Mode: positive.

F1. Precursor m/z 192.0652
(146.0597) 100 (C9H8NO+) | (128.0492) 45 (C9H6N+) | (132.0439) 19 (C8H6NO+) | (147.0629) 9 | (118.0650) 6 (C8H8N+) | (129.0499) 4 | (104.0503) 2 (C7H6N+)
Call: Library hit: (2-oxo-2,3-dihydro-1H-indol-3-yl)acetic acid; C10H9NO3; [M+H]+; c1ccc2c(c1)NC(=O)C2CC(=O)O. The isomer 2-oxo-1,2,3,4-tetrahydroquinoline-4-carboxylic acid (O=C1CC(C(=O)O)c2ccccc2N1) fits about as well. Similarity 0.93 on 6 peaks. It comes off at 3.0 min.

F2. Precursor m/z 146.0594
(128.0492) 100 (C9H6N+) | (146.0602) 45 (C9H8NO+ precursor) | (129.0466) 41 | (117.0570) 15 (C8H7N+•) | (91.0543) 12 (C7H7+) | (105.0443) 8 | (118.0609) 5 | (130.0485) 5 | (95.0503) 5 | (101.0388) 4 (C8H5+) | (119.0490) 4 (C8H7O+) | (77.0392) 3 | (75.0257) 3 | (103.0542) 2 | (89.0374) 2
Call: Composition C9H8NO+; not identified further. Possibly formed in the source. Co-elutes with F1, which gives this ion as a fragment: possibly formed in the source. It comes off at 3.0 min.

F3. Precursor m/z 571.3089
(230.1133) 100 (C9H16N3O4+) | (215.1380) 39 (C10H19N2O3+) | (243.1319) 20 | (213.0866) 13 | (231.1148) 11 | (337.1023) 9 (C15H17N2O7+) | (329.1781) 7 | (133.0598) 6 (C4H9N2O3+) | (70.0662) 5 (C4H8N+) | (216.1411) 5 | (244.1342) 3 | (225.1211) 2 | (197.1250) 2 | (521.2517) 2 | (342.2024) 2
Call: C25H43N6O9+; most likely C25H42N6O9 as [M+H]+. No structure assigned. It comes off at 3.0 min.
Possible structures for C25H42N6O9 [M+H]+ (probability): CCC(C)C(NC(=O)C(N)CCC(=O)O)C(=O)NC(C(=O)N1CCCC1C(=O)NC(CC(N)=O)C(=O)O)C(C)C 49%; other 51%

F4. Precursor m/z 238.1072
(145.0286) 100 (C9H5O2+) | (177.0537) 63 (C10H9O3+) | (149.0592) 39 (C9H9O2+) | (117.0338) 37 (C8H5O+) | (146.0304) 15 | (134.0354) 9 | (135.0432) 4 | (178.0570) 4 | (118.0372) 4 | (177.0224) 3 | (89.0431) 3 | (119.0509) 3 | (131.0504) 3 | (204.0704) 3 | (150.0635) 3 | (106.0419) 3 | (121.0621) 2
Call: Composition C12H16NO4+; not identified further. It comes off at 3.0 min.

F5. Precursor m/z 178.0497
(150.0546) 100 (C8H8NO2+) | (135.0306) 89 (C7H5NO2+•) | (95.0493) 32 (C6H7O+) | (107.0361) 24 (C6H5NO+•) | (122.0597) 24 (C7H8NO+) | (130.0645) 17 | (89.0393) 9 (C7H5+) | (136.0366) 9 | (94.0640) 6 (C6H8N+) | (108.0231) 5 | (105.0447) 4 | (131.0665) 4 | (151.0551) 4 | (117.0294) 4 | (178.0488) 4 (C9H8NO3+ precursor) | (134.0314) 4
Call: Composition C9H8NO3+; not identified further. It comes off at 3.1 min.

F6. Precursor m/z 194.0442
(149.0468) 100 (C8H7NO2+•) | (134.0231) 56 (C7H4NO2+) | (110.0601) 42 (C6H8NO+) | (166.0505) 32 (C8H8NO3+) | (151.0259) 24 (C7H5NO3+•) | (95.0383) 24 | (106.0293) 18 (C6H4NO+) | (107.0368) 13 (C6H5NO+•) | (138.0530) 9 | (150.0518) 8 | (192.1035) 8 | (122.0595) 8 (C7H8NO+) | (135.0356) 7 | (150.0888) 6 | (194.0445) 6 (C9H8NO4+ precursor) | (134.0613) 6 | (119.0363) 6 | (123.0448) 5 (C7H7O2+) | (150.0211) 5 | (78.0331) 5 (C5H4N+) | (167.0529) 5 | (152.0359) 5 | (111.0630) 4 | (91.0402) 4 | (121.0525) 4 | (120.0438) 3 | (67.0424) 3 | (146.0585) 3
Call: Composition C9H8NO4+; not identified further. It comes off at 3.1 min.

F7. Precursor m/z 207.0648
(149.0228) 100 (C8H5O3+) | (147.0435) 94 (C9H7O2+) | (119.0491) 70 (C8H7O+) | (91.0542) 57 (C7H7+) | (192.0410) 48 (C10H8O4+•) | (135.0433) 32 (C8H7O2+) | (132.0200) 32 | (164.0461) 31 (C9H8O3+•) | (118.0409) 26 (C8H6O+•) | (175.0386) 25 (C10H7O3+) | (179.0712) 20 (C10H11O3+) | (121.0289) 17 (C7H5O2+) | (134.0361) 15 (C8H6O2+•) | (163.0380) 14 (C9H7O3+) | (146.0362) 14 (C9H6O2+•) | (117.0335) 13 (C8H5O+) | (150.0271) 13 | (89.0397) 13 | (133.0260) 12 | (136.0528) 11 (C8H8O2+•) | (107.0488) 11 (C7H7O+) | (177.0169) 10 (C9H5O4+) | (90.0465) 10 (C7H6+•) | (104.0262) 10 (C7H4O+•) | (148.0461) 10 | (129.0422) 9 | (145.0276) 9 (C9H5O2+) | (207.0652) 9 (C11H11O4+ precursor) | (162.0296) 7 | (157.0395) 7 | (93.0356) 6 | (120.0531) 6 | (76.0301) 5 | (193.0453) 5 | (105.0451) 4 | (92.0583) 4
Call: Composition C11H11O4+; not identified further. It comes off at 3.1 min.

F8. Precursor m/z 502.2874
(243.1341) 100 (C11H19N2O4+) | (242.1483) 82 (C11H20N3O3+) | (215.1374) 52 | (197.1277) 34 (C10H17N2O2+) | (240.0977) 27 (C10H14N3O4+) | (132.0997) 25 | (86.0968) 24 (C5H12N+) | (163.0375) 23 (C7H5N3O2+•) | (84.0461) 19 | (260.1612) 18 (C11H22N3O4+) | (101.0709) 18 (C4H9N2O+) | (130.0654) 15 (C9H8N+) | (371.1917) 14 (C16H27N4O6+) | (102.0558) 14 (C4H8NO2+) | (244.1365) 13 | (129.0662) 12 (C5H9N2O2+) | (258.1095) 12 | (147.0757) 12 (C5H11N2O3+) | (372.1808) 11 | (354.1677) 9 | (172.0752) 8 (C11H10NO+) | (177.0523) 7 | (225.1238) 7 (C11H17N2O3+) | (195.0781) 6 | (212.1059) 6 (C14H14NO+) | (216.1421) 6 | (389.2036) 6 (C16H29N4O7+) | (241.0847) 5 (C15H13O3+) | (196.1417) 5 | (87.0981) 5 | (261.1591) 4 (C15H21N2O2+) | (245.1445) 4 | (165.0541) 4 (C9H9O3+) | (103.0594) 4 | (136.0781) 4 | (292.1175) 4
Call: Composition C22H40N5O8+; not identified further. It comes off at 3.3 min.

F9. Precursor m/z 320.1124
(130.0646) 100 (C9H8N+) | (172.0754) 39 (C11H10NO+) | (144.0803) 39 (C10H10N+) | (131.0678) 9 | (145.0835) 4 | (173.0787) 4 | (292.1166) 3 | (176.0704) 2 | (170.0589) 2
Call: Composition C16H18NO6+; not identified further. It comes off at 3.4 min.

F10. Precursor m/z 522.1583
(360.1049) 100 (C16H19NNaO7+) | (522.1584) 40 (C22H29NNaO12+ precursor) | (130.0650) 18 (C9H8N+) | (361.1087) 18 | (203.0523) 7 (C6H12NaO6+) | (274.0384) 4 | (357.0990) 4 | (362.1083) 4 | (316.0455) 4 | (185.0415) 3 | (270.0662) 3 | (292.0477) 3 | (418.0795) 3 | (218.0789) 2 | (131.0681) 2 | (342.0920) 2 | (265.0211) 2
Call: C22H29NNaO12+; most likely C22H29NO12 as [M+Na]+. No structure assigned. Likely class: Indoles and derivatives. It comes off at 3.5 min.
Possible structures for C22H29NO12 [M+Na]+ (probability): O=C(Cc1c[nH]c2ccccc12)OC1C(O)C(O)C(O)C(OC2OC(CO)C(O)C(O)C2O)C1O 8%; O=C(Cc1c[nH]c2ccccc12)OC1C(OC2(CO)OC(CO)C(O)C2O)OC(CO)C(O)C1O (in silico) 5%; O=C(Cc1c[nH]c2ccccc12)OCC1OC(OC2(CO)OC(CO)C(O)C2O)C(O)C(O)C1O 5%; other 82%

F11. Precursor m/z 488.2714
(244.0917) 100 (C9H14N3O5+) | (226.0809) 89 (C9H12N3O4+) | (294.1458) 57 | (199.0691) 46 | (181.0594) 45 | (216.0983) 32 (C8H14N3O4+) | (102.0544) 31 (C4H8NO2+) | (86.0975) 30 | (245.1851) 30 (C12H25N2O3+) | (187.1075) 22 (C8H15N2O3+) | (157.0602) 20 (C6H9N2O3+) | (200.1401) 20 (C9H18N3O2+) | (209.0548) 17 (C9H9N2O4+) | (84.0449) 16 (C4H6NO+) | (245.0932) 15 | (198.0840) 15 | (183.1120) 13 (C9H15N2O2+) | (227.0640) 12 | (162.0542) 12 (C9H8NO2+) | (295.1458) 12 (C18H19N2O2+) | (120.0797) 11 (C8H10N+) | (227.0835) 11 | (357.1798) 10 (C20H25N2O4+) | (382.6978) 9 | (166.0509) 9 (C8H8NO3+) | (311.1705) 9 | (139.0482) 8 | (142.0835) 7 | (132.1011) 7 (C6H14NO2+) | (228.1333) 7 (C10H18N3O3+) | (383.2035) 7 | (166.0863) 6 (C9H12NO2+) | (200.0725) 6 | (407.2331) 6 | (155.0818) 6 (C7H11N2O2+) | (312.1558) 6 (C14H22N3O5+)
Call: C21H38N5O8+; most likely C21H37N5O8 as [M+H]+. No structure assigned. It comes off at 3.6 min.
Possible structures for C21H37N5O8 [M+H]+ (probability): CC(C)CC(NC(=O)C(CC(C)C)NC(=O)C(CC(N)=O)NC(=O)C(N)CCC(=O)O)C(=O)O (in silico) 6%; CCC(C)C(NC(=O)C(CC(N)=O)NC(=O)C(N)CCC(=O)O)C(=O)NC(CC(C)C)C(=O)O (in silico) 5%; CCC(C)C(NC(=O)C(CC(C)C)NC(=O)C(CC(N)=O)NC(=O)C(N)CCC(=O)O)C(=O)O (in silico) 3%; other 86%

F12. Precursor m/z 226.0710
(147.0443) 100 (C9H7O2+) | (149.0226) 63 (C8H5O3+) | (175.0379) 59 | (119.0488) 59 (C8H7O+) | (192.0413) 57 (C10H8O4+•) | (179.0708) 29 | (91.0542) 25 (C7H7+) | (207.0657) 25 | (164.0456) 21 (C9H8O3+•) | (118.0418) 20 (C8H6O+•) | (132.0210) 14 | (148.0484) 14 | (133.0265) 13 | (176.0420) 12 | (135.0412) 12 | (146.0367) 11 (C9H6O2+•) | (157.0374) 11 (C6H7NO4+•) | (121.0296) 10 | (117.0328) 9 (C8H5O+) | (193.0449) 9 | (145.0283) 9 (C9H5O2+) | (136.0525) 8 | (89.0386) 8 (C7H5+) | (150.0243) 6 | (138.0311) 6 | (166.0569) 6 | (180.0684) 6 | (165.0520) 6 | (177.0129) 6 | (162.0288) 5 | (163.0339) 5 | (129.0432) 5 | (120.0544) 5 | (151.0381) 5 (C8H7O3+) | (101.0426) 5 | (104.0243) 4
Call: C10H12NO5+; most likely C10H11NO5 as [M+H]+. No structure assigned. It comes off at 3.7 min.
Possible structures for C10H11NO5 [M+H]+ (probability): COc1cc(C=CC(=O)O)cc(ON)c1O (in silico) 11%; 2,6-dimethoxy-4-[(E)-2-nitroethenyl]phenol, COc1cc(C=C[N+](=O)[O-])cc(OC)c1O 3%; other 86%

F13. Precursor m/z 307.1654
(177.0547) 100 (C10H9O3+ feruloyl acylium) | (145.0276) 63 (C9H5O2+) | (117.0339) 14 (C8H5O+) | (149.0589) 12 (C9H9O2+ from *C=Cc1ccc(O)c(OC)c1) | (178.0586) 12 | (114.0908) 4 (C6H12NO+ from *CCCCNC(C)=O) | (163.0376) 4 | (146.0303) 4 | (175.0390) 4 | (131.1154) 4 | (299.0403) 3 | (134.0325) 3 | (147.0387) 2
Call: Neutral formula C16H22N2O4 ([M+H]+); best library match N-(4-acetamidobutyl)-3-(4-hydroxy-3-methoxyphenyl)prop-2-enamide, SMILES COc1cc(C=CC(=O)NCCCCNC(C)=O)ccc1O. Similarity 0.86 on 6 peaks. It comes off at 3.7 min.

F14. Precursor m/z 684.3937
(230.1129) 100 | (243.1334) 75 | (356.2172) 54 | (207.0642) 30 (C11H11O4+) | (215.1407) 21 (C13H17N3+•) | (455.2851) 15 | (244.1337) 15 (C15H18NO2+) | (439.1859) 15 (C21H29NO9+•) | (622.0333) 13 | (231.1153) 12 | (208.0641) 10 | (151.0377) 10 | (86.0962) 9 (C5H12N+) | (162.0564) 8 | (329.1797) 7 | (190.0526) 6 | (357.2172) 6 (C21H29N2O3+) | (213.0868) 5 | (213.1606) 5 (C11H21N2O2+) | (684.3845) 5 (C31H54N7O10+ precursor) | (313.0929) 5 | (233.0792) 5 | (163.0412) 4 | (133.0601) 4 (C4H9N2O3+) | (175.0414) 4 | (177.0549) 4 | (330.1823) 4 | (209.0791) 4 | (351.1002) 4 | (681.3232) 3 | (321.1001) 3 | (440.1898) 3 | (428.2966) 3 | (328.2196) 3 | (456.2964) 3 | (185.1667) 3
Call: C31H54N7O10+; most likely C31H53N7O10 as [M+H]+. No structure assigned. It comes off at 3.8 min.

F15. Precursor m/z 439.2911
(229.1540) 100 (C11H21N2O3+) | (326.2072) 75 (C16H28N3O4+) | (201.0543) 23 (C12H9O3+) | (183.1486) 19 (C10H19N2O+) | (323.0910) 17 | (211.1433) 16 (C11H19N2O2+) | (327.2096) 14 | (70.0662) 13 | (230.1570) 12 | (256.0582) 11 | (126.0548) 8 (C6H8NO2+) | (86.0969) 8 (C5H12N+) | (98.0605) 7 (C5H8NO+) | (422.1615) 6 | (324.0952) 5 | (147.0436) 5 (C9H7O2+) | (195.1136) 4 (C10H15N2O2+) | (291.0639) 4 | (298.1076) 3 | (439.2885) 3 (C22H39N4O5+ precursor) | (184.1520) 3 | (202.0570) 3 | (204.1015) 3 | (212.1484) 2 | (265.0836) 2 | (296.1065) 2
Call: C22H39N4O5+; most likely C22H38N4O5 as [M+H]+. No structure assigned. It comes off at 3.8 min.
Possible structures for C22H38N4O5 [M+H]+ (probability): CC(C)CC(N)C(=O)N1CCCC1C(=O)N1CCCC1C(=O)NC(CC(C)C)C(=O)O 13%; CCC(C)C(N)C(=O)N1CCCC1C(=O)N1CCCC1C(=O)NC(CC(C)C)C(=O)O (in silico) 6%; CCC(C)C(N)C(=O)N1CCCC1C(=O)N1CCCC1C(=O)NC(C(=O)O)C(C)CC (in silico) 5%; CCC(C)C(NC(=O)C1CCCN1C(=O)C1CCCN1C(=O)C(N)CC(C)C)C(=O)O (in silico) 4%; other 72%

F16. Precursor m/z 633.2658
(177.0541) 100 (C10H9O3+) | (207.0644) 73 (C11H11O4+) | (265.1538) 30 (C14H21N2O3+) | (178.0573) 13 | (633.2653) 12 (C31H41N2O12+ precursor) | (145.0281) 10 (C9H5O2+) | (208.0679) 9 | (175.0383) 9 (C10H7O3+) | (369.1175) 7 (C17H21O9+) | (248.1267) 6 (C14H18NO3+) | (266.1561) 6 | (351.1078) 5 (C17H19O8+)
Call: C31H41N2O12+; most likely C31H40N2O12 as [M+H]+. No structure assigned. It comes off at 3.8 min.

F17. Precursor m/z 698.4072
(698.4081) 100 (C32H56N7O10+ precursor) | (468.2444) 48 (C21H34N5O7+) | (355.1609) 47 | (567.3133) 36 | (585.3259) 34 | (226.1183) 31 (C10H16N3O3+) | (454.2286) 29 (C20H32N5O7+) | (339.2036) 17 | (183.1478) 15 | (539.3198) 15 | (211.1420) 14 (C9H17N5O+•) | (568.3127) 13 | (258.1081) 12 | (469.2482) 11 | (586.3242) 10 (C30H44N5O7+) | (101.0703) 9 (C4H9N2O+) | (440.2502) 9 | (356.1650) 8 | (357.1758) 8 | (198.1241) 8 (C9H16N3O2+) | (470.2583) 6 | (455.2351) 6 | (488.2745) 6 (C26H38N3O6+) | (340.1497) 6 | (426.2333) 5 | (207.0648) 5 | (230.1108) 5 | (321.1919) 5 | (540.3219) 4 | (569.3170) 3 | (327.1652) 3 | (231.1688) 3 | (184.1511) 3 | (340.2022) 3 (C20H26N3O2+) | (227.1204) 3 | (338.1325) 3
Call: C32H56N7O10+; most likely C32H55N7O10 as [M+H]+. No structure assigned. It comes off at 3.9 min.

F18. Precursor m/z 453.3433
(453.3430) 100 (C24H45N4O4+ precursor) | (210.1481) 37 (C12H20NO2+) | (435.3333) 34 (C24H43N4O3+) | (209.1643) 24 (C12H21N2O+) | (326.2820) 16 | (100.1124) 14 (C6H14N+) | (336.2283) 13 (C18H30N3O3+) | (226.1908) 12 (C12H24N3O+) | (182.1546) 11 (C11H20NO+) | (436.3347) 8 | (211.1523) 7 | (129.1014) 5 (C6H13N2O+) | (227.1812) 5 | (327.2830) 4 | (337.2263) 4 (C19H31NO4+•) | (140.0701) 4 (C7H10NO2+) | (128.0696) 3 (C6H10NO2+) | (417.3234) 3 (C24H41N4O2+) | (335.2419) 3 (C18H31N4O2+) | (228.1575) 2 | (127.0868) 2 (C6H11N2O+) | (139.0850) 2 | (84.0829) 2 | (111.0435) 2 (C6H7O2+) | (70.0653) 2 (C4H8N+) | (153.0589) 2 | (159.0901) 2 | (183.1546) 2 | (343.3051) 2 (C18H39N4O2+) | (284.1376) 2 | (309.2664) 2 | (120.0884) 2 | (272.1780) 1 | (279.1331) 1 | (199.0679) 1 | (326.2026) 1
Call: Composition C24H45N4O4+; not identified further. It comes off at 3.9 min.

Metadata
Source given for the study: food metagenome
MS platform: maXis
This injection: material: food; method: C18 reverse phase, positive ESI, maXis Impact HD
Dataset: GFOP - Food - Plate1-26;28
Tags: Food, Global FoodOmics, GFOP, Beverage
